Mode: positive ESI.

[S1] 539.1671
159.032 (1) 163.148 (1) 259.097 (2) 260.099 (2) 261.105 (1) 280.128 (3) 281.078 (100)(C15H14NaO4+) 282.082 (14) 283.092 (2) 299.089 (12)(C15H16NaO5+) 300.090 (2) 311.125 (1) 313.144 (1) 315.087 (2) 331.051 (3) 332.123 (1) 349.058 (4) 386.110 (2) 405.113 (1) 427.145 (1) 435.140 (1) 498.487 (2)
Identity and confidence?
Ion formula C30H28NaO8+; adduct and structure open. Observed at 1.0 min.

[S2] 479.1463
229.086 (1) 230.090 (1) 251.068 (100)(C14H12NaO3+) 252.070 (13) 253.075 (3) 269.079 (16)(C14H14NaO4+) 270.081 (2)
What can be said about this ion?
Ion formula C28H24NaO6+; adduct and structure open. Class: Coumarins and derivatives. Observed at 0.9 min.

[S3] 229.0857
131.048 (1) 145.063 (1) 147.044 (2)(C9H7O2+ (C5H6O lost)) 155.084 (1) 158.071 (1) 159.044 (3)(C10H7O2+ (C4H6O lost)) 160.047 (1) 173.058 (1) 173.098 (1) 175.038 (11)(C10H7O3+ (C4H6 lost)) 176.042 (1) 183.080 (1)(C13H11O+ (CH2O2 lost)) 185.059 (1)(C12H9O2+ (C2H4O lost)) 187.038 (4)(C11H7O3+ (C3H6 lost)) 187.074 (1)(C12H11O2+ (C2H2O lost)) 188.041 (1) 189.057 (1) 201.055 (1)(C12H9O3+ (C2H4 lost)) 211.076 (1)(C14H11O2+ (H2O lost)) 213.055 (4)(C13H9O3+ (CH4 lost)) 214.061 (3)(C13H10O3+•) 229.086 (100)(C14H13O3+ precursor)
Best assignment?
Ion formula C14H13O3+; adduct and structure open. Observed at 6.4 min.

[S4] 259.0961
161.061 (1) 171.077 (1) 173.059 (2)(C11H9O2+ (C4H6O2 lost)) 177.054 (1) 189.054 (4)(C11H9O3+ (C4H6O lost)) 199.074 (1) 201.054 (7)(C12H9O3+ (C3H6O lost)) 202.025 (1) 203.034 (2)(C11H7O4+ (C4H8 lost)) 205.049 (7)(C11H9O4+ (C4H6 lost)) 213.054 (3)(C13H9O3+ (C2H6O lost)) 217.048 (5) 226.062 (2) 227.069 (11)(C14H11O3+ (CH4O lost)) 228.073 (3) 229.049 (26)(C13H9O4+ (C2H6 lost)) 229.085 (2)(C14H13O3+ (CH2O lost)) 230.054 (4) 241.085 (2)(C15H13O3+ (H2O lost)) 243.064 (3)(C14H11O4+ (CH4 lost)) 244.073 (4)(C14H12O4+•) 259.097 (100)(C15H15O4+ precursor)
Annotation?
Ion formula C15H15O4+; adduct and structure open. Observed at 2.5 min.

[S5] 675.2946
123.079 (4)(C6H12NaO+) 142.074 (4) 173.120 (6) 200.844 (5) 227.070 (8)(C14H11O3+) 231.121 (4)(C9H20NaO5+) 253.024 (5) 313.205 (4) 332.804 (5) 345.238 (5)(C20H34NaO3+) 346.239 (10) 349.140 (100)(C20H22NaO4+) 350.101 (5) 350.146 (32) 386.084 (4) 390.188 (4) 400.216 (5) 545.229 (5) 552.521 (7) 554.518 (8) 654.536 (5) 668.587 (5)
What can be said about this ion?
Ion C40H44NaO8+, likely [2M+Na]+ of C20H22O4; structure open. Another ion of the same compound would help confirm this. Observed at 10.4 min.

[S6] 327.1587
155.085 (2)(C12H11+) 183.079 (3)(C13H11O+) 203.033 (2)(C11H7O4+) 211.075 (4)(C14H11O2+) 213.053 (1) 217.050 (1)(C12H9O4+) 225.091 (2)(C15H13O2+) 227.069 (3) 229.049 (1)(C13H9O4+ (C7H14 lost)) 239.071 (13)(C15H11O3+ (C5H12O lost)) 240.074 (2) 241.048 (7) 253.088 (2) 255.063 (3) 259.096 (5)(C15H15O4+ (C5H8 lost)) 271.096 (15)(C16H15O4+ (C4H8 lost)) 272.098 (2) 285.112 (9)(C17H17O4+ (C3H6 lost)) 286.114 (3) 297.112 (13)(C18H17O4+ (C2H6 lost)) 298.117 (1) 327.159 (100)(C20H23O4+ precursor)
Which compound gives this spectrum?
Ion C20H23O4+, likely [M+H]+ of C20H22O4; structure open. Observed at 3.1 min.
Ranked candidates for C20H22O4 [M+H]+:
  Dentatin, C=CC(C)(C)c1c2c(c(OC)c3ccc(=O)oc13)C=CC(C)(C)O2 (29%)
  C=CC(C)(C)c1c(OC)c2c(c3ccc(=O)oc13)OC(C)(C)C=C2 (17%)
  not listed (54%)

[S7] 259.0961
161.058 (2) 173.058 (2) 189.054 (4)(C11H9O3+ (C4H6O lost)) 199.076 (2)(C13H11O2+ (C2H4O2 lost)) 201.054 (6)(C12H9O3+ (C3H6O lost)) 202.026 (2) 203.032 (2) 203.072 (1) 205.048 (7)(C11H9O4+ (C4H6 lost)) 213.055 (4)(C13H9O3+ (C2H6O lost)) 215.033 (1) 217.050 (5)(C12H9O4+ (C3H6 lost)) 217.084 (1) 227.070 (12)(C14H11O3+ (CH4O lost)) 228.076 (2) 229.049 (32)(C13H9O4+ (C2H6 lost)) 229.086 (1) 230.053 (4) 231.063 (2) 243.064 (2)(C14H11O4+ (CH4 lost)) 244.073 (4)(C14H12O4+•) 259.097 (100)(C15H15O4+ precursor)
Which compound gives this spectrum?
Ion formula C15H15O4+; adduct and structure open. Observed at 2.0 min.

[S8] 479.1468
229.088 (1) 251.068 (100)(C14H12NaO3+) 252.072 (15) 253.074 (2) 269.078 (16)(C14H14NaO4+) 270.082 (3)
Annotation?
Ion formula C28H24NaO6+; adduct and structure open. Observed at 0.3 min.

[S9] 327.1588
155.086 (2)(C12H11+) 183.079 (3) 185.059 (2)(C12H9O2+) 203.033 (2)(C11H7O4+) 205.050 (2)(C11H9O4+) 211.075 (3)(C14H11O2+) 213.054 (4)(C13H9O3+) 217.048 (3)(C12H9O4+) 227.070 (3)(C14H11O3+) 229.049 (3)(C13H9O4+ (C7H14 lost)) 239.070 (14)(C15H11O3+ (C5H12O lost)) 240.072 (2) 241.049 (5)(C14H9O4+ (C6H14 lost)) 241.080 (2) 253.085 (4)(C16H13O3+ (C4H10O lost)) 255.066 (5)(C15H11O4+ (C5H12 lost)) 259.096 (5)(C15H15O4+ (C5H8 lost)) 271.095 (17)(C16H15O4+ (C4H8 lost)) 272.101 (2) 285.112 (14)(C17H17O4+ (C3H6 lost)) 297.110 (13)(C18H17O4+ (C2H6 lost)) 327.159 (100)(C20H23O4+ precursor)
Which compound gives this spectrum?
Ion C20H23O4+, likely [M+H]+ of C20H22O4; structure open. Observed at 0.3 min.
Ranked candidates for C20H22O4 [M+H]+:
  Dentatin, C=CC(C)(C)c1c2c(c(OC)c3ccc(=O)oc13)C=CC(C)(C)O2 (29%)
  C=CC(C)(C)c1c(OC)c2c(c3ccc(=O)oc13)OC(C)(C)C=C2 (17%)
  not listed (54%)

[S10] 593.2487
157.109 (5) 163.158 (6) 201.055 (6) 203.176 (7) 229.091 (16) 243.170 (7)(C12H23N2O3+) 257.064 (8) 265.081 (16) 267.087 (7)(C13H15O6+) 335.119 (6) 346.246 (12) 349.143 (100) 350.142 (21) 362.096 (5) 365.118 (6) 369.111 (16) 371.104 (6) 372.115 (7) 476.141 (14)(C28H22F2O5+•) 477.149 (6)(C28H23F2O5+) 483.147 (8) 483.180 (7)(C30H27O6+)
Which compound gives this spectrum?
Best formula C33H34F2N2O6 as [M+H]+; not identified further. Observed at 2.4 min.

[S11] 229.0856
115.054 (1)(C9H7+) 131.048 (3) 145.101 (1)(C11H13+ (C3O3 lost)) 147.043 (1)(C9H7O2+ (C5H6O lost)) 155.085 (1)(C12H11+ (C2H2O3 lost)) 158.072 (1)(C11H10O+•) 159.042 (4) 171.042 (1) 173.060 (1)(C11H9O2+ (C3H4O lost)) 175.038 (11)(C10H7O3+ (C4H6 lost)) 176.042 (2) 183.078 (1) 185.058 (2) 186.068 (1) 187.038 (4)(C11H7O3+ (C3H6 lost)) 187.075 (2)(C12H11O2+ (C2H2O lost)) 188.042 (1) 201.057 (1) 211.076 (2)(C14H11O2+ (H2O lost)) 213.054 (4)(C13H9O3+ (CH4 lost)) 214.062 (3)(C13H10O3+•) 229.086 (100)(C14H13O3+ precursor)
Best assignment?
Ion C14H13O3+, likely [M+H]+ of C14H12O3; structure open. Observed at 7.5 min.
Ranked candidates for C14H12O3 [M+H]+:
  Seselin, CC1(C)C=Cc2c(ccc3ccc(=O)oc23)O1 (19%)
  Xanthyletin, CC1(C)C=Cc2cc3ccc(=O)oc3cc2O1 (11%)
  not listed (70%)

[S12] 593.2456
82.943 (4) 164.151 (4) 175.042 (6)(C4H9F2O5+) 192.087 (5)(C7H14NO5+) 229.090 (5) 243.105 (5)(C9H17F2O5+) 244.183 (8) 265.079 (8)(C13H11F2N2O2+) 268.096 (6)(C16H14NO3+) 281.080 (10) 287.051 (7) 303.049 (6) 337.101 (5) 349.142 (100)(C22H21O4+) 350.148 (9) 367.145 (4) 371.102 (11) 371.132 (4) 372.114 (8) 476.138 (16)(C26H21FN2O6+•) 517.951 (5) 549.083 (7)
Annotation?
Ion C33H35F2N2O6+; neutral C33H34F2N2O6, RDBE 17; structure open. Observed at 3.0 min.

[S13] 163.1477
79.054 (17)(C6H7+ (C6H12 lost)) 81.070 (33)(C6H9+ (C6H10 lost)) 81.988 (10) 83.085 (10)(C6H11+ (C6H8 lost)) 91.059 (7) 107.086 (39)(C8H11+ (C4H8 lost)) 116.977 (6) 118.068 (10) 122.962 (9) 124.003 (8) 125.984 (7) 143.021 (9) 163.148 (100)(C12H19+ precursor)
Best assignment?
Ion formula C12H19+; adduct and structure open. Observed at 6.4 min.

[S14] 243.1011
128.063 (5) 131.049 (44)(C9H7O+) 148.050 (3) 159.044 (10)(C10H7O2+ (C5H8O lost)) 161.062 (3) 171.079 (4) 173.060 (11)(C11H9O2+ (C4H6O lost)) 175.040 (16) 177.052 (5) 187.039 (18)(C11H7O3+ (C4H8 lost)) 189.025 (3) 189.054 (67)(C11H9O3+ (C4H6 lost)) 190.057 (7) 200.075 (3) 201.055 (19)(C12H9O3+ (C3H6 lost)) 203.071 (3)(C12H11O3+ (C3H4 lost)) 212.080 (4) 213.052 (4) 214.060 (3) 227.072 (3) 229.083 (3) 243.102 (100)(C15H15O3+ precursor)
Which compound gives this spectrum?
Ion formula C15H15O3+; adduct and structure open. Observed at 1.5 min.

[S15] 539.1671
141.026 (2) 175.034 (1) 215.079 (2) 227.063 (1) 229.085 (2) 251.069 (1) 259.094 (3) 261.104 (2) 281.077 (100)(C15H14NaO4+) 281.135 (2) 282.082 (15) 283.086 (4) 299.090 (17) 300.092 (5) 331.050 (2) 345.239 (2) 349.057 (5) 350.064 (1) 371.102 (2) 373.664 (1) 386.107 (3) 426.142 (4)
Annotation?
Ion formula C30H28NaO8+; adduct and structure open. Observed at 0.4 min.

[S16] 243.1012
81.070 (5)(C6H9+) 115.055 (5) 128.064 (4) 131.048 (42)(C9H7O+) 132.051 (4) 159.043 (5)(C10H7O2+ (C5H8O lost)) 161.062 (4) 173.059 (9)(C11H9O2+ (C4H6O lost)) 175.039 (18)(C10H7O3+ (C5H8 lost)) 187.038 (14)(C11H7O3+ (C4H8 lost)) 188.069 (4) 189.055 (86)(C11H9O3+ (C4H6 lost)) 190.060 (7) 200.065 (4) 201.052 (14) 203.070 (5)(C12H11O3+ (C3H4 lost)) 211.075 (4)(C14H11O2+ (CH4O lost)) 213.054 (6)(C13H9O3+ (C2H6 lost)) 214.056 (4) 215.109 (4) 227.070 (7)(C14H11O3+ (CH4 lost)) 243.102 (100)(C15H15O3+ precursor)
What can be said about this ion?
Ion formula C15H15O3+; adduct and structure open. Observed at 3.8 min.

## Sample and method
Mass spectrometer: maXis 4G
Run type: blank
Method: maXis 4G LC-MS
Study: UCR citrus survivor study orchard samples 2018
